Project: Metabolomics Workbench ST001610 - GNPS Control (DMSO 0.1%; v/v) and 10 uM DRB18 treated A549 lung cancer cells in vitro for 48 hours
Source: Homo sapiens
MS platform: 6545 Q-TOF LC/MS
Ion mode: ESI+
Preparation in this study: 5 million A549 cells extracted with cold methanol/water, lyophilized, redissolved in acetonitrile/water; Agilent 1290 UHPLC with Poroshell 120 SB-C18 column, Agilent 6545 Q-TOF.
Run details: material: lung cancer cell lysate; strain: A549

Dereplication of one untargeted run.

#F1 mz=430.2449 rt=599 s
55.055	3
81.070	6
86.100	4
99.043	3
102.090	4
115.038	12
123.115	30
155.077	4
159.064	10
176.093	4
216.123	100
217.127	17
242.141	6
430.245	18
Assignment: No annotation.

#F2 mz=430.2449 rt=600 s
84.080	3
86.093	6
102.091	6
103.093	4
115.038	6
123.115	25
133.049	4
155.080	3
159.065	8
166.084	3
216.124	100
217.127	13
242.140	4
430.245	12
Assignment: No confident match or formula.

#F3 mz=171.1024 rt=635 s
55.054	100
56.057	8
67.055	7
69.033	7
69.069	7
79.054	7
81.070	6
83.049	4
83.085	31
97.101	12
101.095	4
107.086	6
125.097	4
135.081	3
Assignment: Composition C9H15O3+; not identified further. Class: Lactones.
Peaks:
  55.054 C4H7+
  67.055 C5H7+
  69.033 C4H5O+
  69.069 C5H9+
  79.054 C6H7+ (C3H8O3 lost)
  81.070 C6H9+ (C3H6O3 lost)
  83.085 C6H11+ (C3H4O3 lost)
  97.101 C7H13+ (C2H2O3 lost)
  107.086 C8H11+ (CH2O2 + H2O lost)

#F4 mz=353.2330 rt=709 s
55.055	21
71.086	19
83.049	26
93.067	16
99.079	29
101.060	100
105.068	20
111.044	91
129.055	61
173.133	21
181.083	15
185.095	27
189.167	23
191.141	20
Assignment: Composition C20H33O5+; not identified further.
Peaks:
  55.055 C4H7+
  71.086 C5H11+
  83.049 C5H7O+
  99.079 C6H11O+
  101.060 C5H9O2+
  111.044 C6H7O2+
  129.055 C6H9O3+
  173.133 C13H17+
  185.095 C13H13O+

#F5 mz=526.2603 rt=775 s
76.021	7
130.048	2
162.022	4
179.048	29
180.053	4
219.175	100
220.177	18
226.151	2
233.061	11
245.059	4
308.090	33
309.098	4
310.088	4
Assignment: C25H40N3O7S+; most likely C25H39N3O7S as [M+H]+. No structure assigned. Class: Carboxylic acids and derivatives.
Chance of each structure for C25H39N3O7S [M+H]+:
  CC(C)(C)c1cc(CSCC(NC(=O)CCC(N)C(=O)O)C(=O)NCC(=O)O)cc(C(C)(C)C)c1O, p=0.30
  not listed, p=0.70
Peaks:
  76.021 C2H6NS+
  162.022 C5H8NO3S+
  219.175 C15H23O+
  233.061 C16H9O2+
  308.090 C10H18N3O6S+
  309.098 C15H17O7+

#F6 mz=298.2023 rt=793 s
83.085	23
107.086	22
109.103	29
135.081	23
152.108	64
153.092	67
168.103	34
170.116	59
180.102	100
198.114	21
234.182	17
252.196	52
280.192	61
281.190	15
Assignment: Composition C16H28NO4+; not identified further.
Peaks:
  83.085 C6H11+
  107.086 C8H11+
  152.108 C9H14NO+
  168.103 C9H14NO2+
  170.116 C9H16NO2+
  180.102 C10H14NO2+
  252.196 C15H26NO2+ (CH2O2 lost)
  280.192 C16H26NO3+ (H2O lost)

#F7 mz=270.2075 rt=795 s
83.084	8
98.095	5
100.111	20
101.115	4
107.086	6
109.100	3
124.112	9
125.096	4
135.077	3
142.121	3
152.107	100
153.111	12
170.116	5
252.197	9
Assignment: C15H28NO3+; most likely C15H27NO3 as [M+H]+. No structure assigned. Class: Fatty Acyls.
Peaks:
  98.095 C6H12N+
  100.111 C6H14N+
  107.086 C8H11+
  124.112 C8H14N+
  152.107 C9H14NO+
  252.197 C15H26NO2+ (H2O lost)

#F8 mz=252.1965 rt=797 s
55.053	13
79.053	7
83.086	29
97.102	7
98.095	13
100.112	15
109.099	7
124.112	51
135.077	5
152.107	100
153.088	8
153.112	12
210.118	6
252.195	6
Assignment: Composition C15H26NO2+; not identified further.
Peaks:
  79.053 C6H7+
  83.086 C6H11+
  100.112 C6H14N+
  124.112 C8H14N+
  152.107 C9H14NO+
  252.195 C15H26NO2+ precursor

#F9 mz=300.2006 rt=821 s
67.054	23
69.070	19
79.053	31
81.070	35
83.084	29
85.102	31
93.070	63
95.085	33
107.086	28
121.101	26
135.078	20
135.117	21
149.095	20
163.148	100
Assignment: Composition C16H30NO2S+; not identified further.
Peaks:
  67.054 C5H7+
  69.070 C5H9+
  81.070 C6H9+
  85.102 C6H13+
  93.070 C7H9+
  95.085 C7H11+
  107.086 C8H11+
  121.101 C9H13+
  135.117 C10H15+
  163.148 C12H19+

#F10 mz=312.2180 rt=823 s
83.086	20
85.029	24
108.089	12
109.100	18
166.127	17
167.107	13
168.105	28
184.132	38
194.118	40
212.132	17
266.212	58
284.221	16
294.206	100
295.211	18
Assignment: Composition C17H30NO4+; not identified further.
Peaks:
  83.086 C6H11+
  85.029 C4H5O2+
  167.107 C10H15O2+
  184.132 C10H18NO2+
  194.118 C11H16NO2+
  266.212 C16H28NO2+ (CH2O2 lost)
  284.221 C16H30NO3+ (CO lost)
  294.206 C17H28NO3+ (H2O lost)

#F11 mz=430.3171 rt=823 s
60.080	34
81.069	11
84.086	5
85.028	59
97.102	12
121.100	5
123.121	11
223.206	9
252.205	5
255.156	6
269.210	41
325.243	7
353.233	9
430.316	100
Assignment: CAR 16:1;O2, C23H43NO6, [M+H]+; acylcarnitine by its class-specific fragments.
Peaks:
  60.080 C3H10N+
  85.028 C4H5O2+
  121.100 C9H13+
  223.206 C15H27O+
  269.210 C16H29O3+
  353.233 C20H33O5+ (C3H11NO lost)
  430.316 C23H44NO6+ precursor

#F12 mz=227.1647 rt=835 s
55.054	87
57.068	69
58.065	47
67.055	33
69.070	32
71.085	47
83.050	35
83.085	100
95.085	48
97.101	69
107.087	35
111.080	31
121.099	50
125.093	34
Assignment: Composition C13H23O3+; not identified further.
Peaks:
  55.054 C4H7+
  67.055 C5H7+
  69.070 C5H9+
  71.085 C5H11+
  83.050 C5H7O+
  83.085 C6H11+
  95.085 C7H11+
  97.101 C7H13+
  111.080 C7H11O+

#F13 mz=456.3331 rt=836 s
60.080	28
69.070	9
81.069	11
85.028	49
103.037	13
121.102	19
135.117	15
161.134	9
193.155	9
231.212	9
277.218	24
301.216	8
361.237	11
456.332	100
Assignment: acylcarnitine; CAR 18:2;O2; C25H45NO6; [M+H]+.
Peaks:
  60.080 C3H10N+
  69.070 C5H9+
  81.069 C6H9+
  85.028 C4H5O2+
  135.117 C10H15+
  361.237 C22H33O4+ (C3H13NO2 lost)
  456.332 C25H46NO6+ precursor

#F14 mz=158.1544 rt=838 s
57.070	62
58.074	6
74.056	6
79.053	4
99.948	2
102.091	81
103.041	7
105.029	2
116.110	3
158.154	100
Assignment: C9H20NO+; most likely C9H19NO as [M+H]+. No structure assigned.
Peaks:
  57.070 C4H9+
  102.091 C5H12NO+ (C4H8 lost)
  158.154 C9H20NO+ precursor

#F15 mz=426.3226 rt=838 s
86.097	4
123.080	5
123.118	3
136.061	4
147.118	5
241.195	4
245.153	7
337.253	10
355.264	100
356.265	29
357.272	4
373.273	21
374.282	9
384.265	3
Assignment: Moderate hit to cholic acid, C12CC(O)CCC1(C)C1CC(O)C3(C)C(C(C)CCC(=O)O)CCC3C1C(O)C2; C24H40O5 as [M+NH4]+. The formula is firmer than the structure. Belongs to Lipids and lipid-like molecules / Steroids and steroid derivatives.
Peaks:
  147.118 C11H15+
  337.253 C24H33O+ (H11NO4 lost)
  355.264 C24H35O2+ (H9NO3 lost)
  373.273 C24H37O3+ (2 H2O + NH3 lost)

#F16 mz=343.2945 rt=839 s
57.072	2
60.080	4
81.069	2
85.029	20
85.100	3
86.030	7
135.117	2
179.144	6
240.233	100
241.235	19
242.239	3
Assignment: Composition C19H39N2O3+; not identified further.
Peaks:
  60.080 C3H10N+
  85.029 C4H5O2+
  240.233 C15H30NO+

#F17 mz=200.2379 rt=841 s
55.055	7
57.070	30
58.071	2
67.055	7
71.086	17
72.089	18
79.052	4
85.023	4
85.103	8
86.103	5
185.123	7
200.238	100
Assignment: Composition C13H30N+; not identified further. Class: Organonitrogen compounds.
Peaks:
  55.055 C4H7+
  57.070 C4H9+
  71.086 C5H11+
  200.238 C13H30N+ precursor

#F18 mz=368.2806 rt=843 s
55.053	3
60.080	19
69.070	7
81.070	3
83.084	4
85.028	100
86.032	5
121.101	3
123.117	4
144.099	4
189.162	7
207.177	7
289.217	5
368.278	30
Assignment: Composition C21H38NO4+; not identified further.
Peaks:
  60.080 C3H10N+
  69.070 C5H9+
  85.028 C4H5O2+
  289.217 C19H29O2+ (C2H9NO2 lost)
  368.278 C21H38NO4+ precursor

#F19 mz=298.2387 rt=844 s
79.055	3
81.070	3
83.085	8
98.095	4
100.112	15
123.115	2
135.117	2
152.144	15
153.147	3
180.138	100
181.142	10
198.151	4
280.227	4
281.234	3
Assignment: C17H32NO3+; most likely C17H31NO3 as [M+H]+. No structure assigned.
Peaks:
  83.085 C6H11+
  100.112 C6H14N+
  152.144 C10H18N+
  180.138 C11H18NO+

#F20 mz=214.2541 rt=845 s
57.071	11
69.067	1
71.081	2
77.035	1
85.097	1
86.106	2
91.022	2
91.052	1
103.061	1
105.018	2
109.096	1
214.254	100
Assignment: Composition C14H32N+; not identified further. Class: Organonitrogen compounds.
Peaks:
  57.071 C4H9+
  214.254 C14H32N+ precursor

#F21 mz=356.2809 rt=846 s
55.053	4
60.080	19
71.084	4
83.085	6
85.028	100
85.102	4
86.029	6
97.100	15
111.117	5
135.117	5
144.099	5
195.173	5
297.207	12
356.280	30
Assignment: Lipid: CAR 13:1 (C20H37NO4, [M+H]+).
Peaks:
  60.080 C3H10N+
  83.085 C6H11+
  85.028 C4H5O2+
  111.117 C8H15+
  135.117 C10H15+
  195.173 C13H23O+
  297.207 C17H29O4+ (C3H9N lost)
  356.280 C20H38NO4+ precursor

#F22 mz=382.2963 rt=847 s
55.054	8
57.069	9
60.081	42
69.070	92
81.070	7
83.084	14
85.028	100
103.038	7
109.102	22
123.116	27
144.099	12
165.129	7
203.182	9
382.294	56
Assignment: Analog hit: CAR 18:2 | [M+H]+ | delta -42.0470 | -C3H6. So [M+H]+ of C22H39NO4. The scaffold is a hypothesis.
Peaks:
  55.054 C4H7+
  57.069 C4H9+
  60.081 C3H10N+
  69.070 C5H9+
  81.070 C6H9+
  85.028 C4H5O2+
  109.102 C8H13+
  123.116 C9H15+
  382.294 C22H40NO4+ precursor

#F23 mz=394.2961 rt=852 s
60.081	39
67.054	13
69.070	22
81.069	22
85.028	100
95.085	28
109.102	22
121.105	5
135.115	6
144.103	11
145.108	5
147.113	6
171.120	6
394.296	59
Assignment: Composition C23H40NO4+; not identified further.
Peaks:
  60.081 C3H10N+
  67.054 C5H7+
  69.070 C5H9+
  81.069 C6H9+
  85.028 C4H5O2+
  95.085 C7H11+
  109.102 C8H13+
  144.103 C7H14NO2+
  394.296 C23H40NO4+ precursor

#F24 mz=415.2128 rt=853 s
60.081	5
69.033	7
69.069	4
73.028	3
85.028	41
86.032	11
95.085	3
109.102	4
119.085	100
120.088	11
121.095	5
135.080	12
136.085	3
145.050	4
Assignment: Composition C24H31O6+; not identified further.
Chance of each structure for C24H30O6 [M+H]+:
  Austinoneol, C=C1C2(C)CC3=C(C)C4(C=CC(=O)OC4(C)C)CCC3(C)C1(C(=O)OC)C(=O)C2O, p=0.16
  Dimethyldibenzylidene sorbitol, Cc1ccc(C2OC3COC(c4ccc(C)c(C)c4)OC3C(C(O)CO)O2)cc1C, p=0.03
  not listed, p=0.81
Peaks:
  69.033 C4H5O+
  85.028 C4H5O2+
  109.102 C8H13+
  119.085 C9H11+
  135.080 C9H11O+
  145.050 C6H9O4+

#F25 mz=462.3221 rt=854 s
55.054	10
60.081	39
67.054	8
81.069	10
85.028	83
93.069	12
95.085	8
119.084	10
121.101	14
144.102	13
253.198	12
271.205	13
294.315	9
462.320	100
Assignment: Composition C27H44NO5+; not identified further.
Peaks:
  55.054 C4H7+
  60.081 C3H10N+
  67.054 C5H7+
  81.069 C6H9+
  85.028 C4H5O2+
  93.069 C7H9+
  95.085 C7H11+
  121.101 C9H13+
  144.102 C7H14NO2+
  271.205 C19H27O+
  294.315 C20H40N+
  462.320 C27H44NO5+ precursor

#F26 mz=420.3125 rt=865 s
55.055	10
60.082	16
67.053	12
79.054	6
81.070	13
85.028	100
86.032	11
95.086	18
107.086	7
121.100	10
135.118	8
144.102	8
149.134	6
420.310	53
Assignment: Composition C25H42NO4+; not identified further. Class: Fatty Acyls.
Peaks:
  55.055 C4H7+
  67.053 C5H7+
  79.054 C6H7+
  81.070 C6H9+
  85.028 C4H5O2+
  95.086 C7H11+
  107.086 C8H11+
  121.100 C9H13+
  144.102 C7H14NO2+
  420.310 C25H42NO4+ precursor

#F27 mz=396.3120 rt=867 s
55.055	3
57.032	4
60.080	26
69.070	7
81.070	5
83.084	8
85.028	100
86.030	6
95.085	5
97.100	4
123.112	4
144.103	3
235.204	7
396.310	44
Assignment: Composition C23H42NO4+; not identified further.
Peaks:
  60.080 C3H10N+
  69.070 C5H9+
  81.070 C6H9+
  85.028 C4H5O2+
  95.085 C7H11+
  97.100 C7H13+
  396.310 C23H42NO4+ precursor

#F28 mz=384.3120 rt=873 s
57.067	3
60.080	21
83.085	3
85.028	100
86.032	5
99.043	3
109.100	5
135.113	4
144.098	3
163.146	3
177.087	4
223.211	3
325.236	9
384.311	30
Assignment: Level 3: CAR 15:1 | C22H41NO4 | [M+H]+.
Peaks:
  60.080 C3H10N+
  85.028 C4H5O2+
  325.236 C19H33O4+ (C3H9N lost)
  384.311 C22H42NO4+ precursor

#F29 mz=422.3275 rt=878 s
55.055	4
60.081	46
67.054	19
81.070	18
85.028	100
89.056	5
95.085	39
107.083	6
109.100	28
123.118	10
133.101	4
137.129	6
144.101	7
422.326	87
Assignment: Composition C25H44NO4+; not identified further. Class: Fatty Acyls.
Peaks:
  55.055 C4H7+
  60.081 C3H10N+
  67.054 C5H7+
  81.070 C6H9+
  85.028 C4H5O2+
  95.085 C7H11+
  109.100 C8H13+
  133.101 C10H13+
  144.101 C7H14NO2+
  422.326 C25H44NO4+ precursor

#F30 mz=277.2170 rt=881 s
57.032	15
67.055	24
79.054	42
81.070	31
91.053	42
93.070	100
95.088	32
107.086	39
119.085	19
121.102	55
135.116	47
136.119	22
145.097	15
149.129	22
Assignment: Composition C18H29O2+; not identified further. Class: Fatty Acyls.
Peaks:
  67.055 C5H7+
  79.054 C6H7+
  81.070 C6H9+
  93.070 C7H9+
  107.086 C8H11+
  119.085 C9H11+
  121.102 C9H13+
  135.116 C10H15+

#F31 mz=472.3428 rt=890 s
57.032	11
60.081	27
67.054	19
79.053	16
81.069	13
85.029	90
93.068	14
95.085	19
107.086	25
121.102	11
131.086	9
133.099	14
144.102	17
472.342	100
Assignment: Composition C29H46NO4+; not identified further. Class: Fatty Acyls.
Peaks:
  60.081 C3H10N+
  67.054 C5H7+
  79.053 C6H7+
  81.069 C6H9+
  85.029 C4H5O2+
  95.085 C7H11+
  107.086 C8H11+
  121.102 C9H13+
  131.086 C10H11+
  144.102 C7H14NO2+
  472.342 C29H46NO4+ precursor

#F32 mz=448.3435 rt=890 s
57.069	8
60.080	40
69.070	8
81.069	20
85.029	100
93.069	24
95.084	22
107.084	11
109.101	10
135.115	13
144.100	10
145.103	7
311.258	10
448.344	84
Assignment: Composition C27H46NO4+; not identified further. Class: Fatty Acyls.
Peaks:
  60.080 C3H10N+
  69.070 C5H9+
  81.069 C6H9+
  85.029 C4H5O2+
  93.069 C7H9+
  109.101 C8H13+
  311.258 C19H35O3+
  448.344 C27H46NO4+ precursor

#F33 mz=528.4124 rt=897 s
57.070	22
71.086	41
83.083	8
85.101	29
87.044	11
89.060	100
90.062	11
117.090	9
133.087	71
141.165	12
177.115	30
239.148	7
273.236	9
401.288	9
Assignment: Composition C26H58NO9+; not identified further. Class: Organooxygen compounds.
Peaks:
  57.070 C4H9+
  71.086 C5H11+
  85.101 C6H13+
  87.044 C4H7O2+
  89.060 C4H9O2+
  141.165 C10H21+
  177.115 C11H15NO+•
  239.148 C10H23O6+
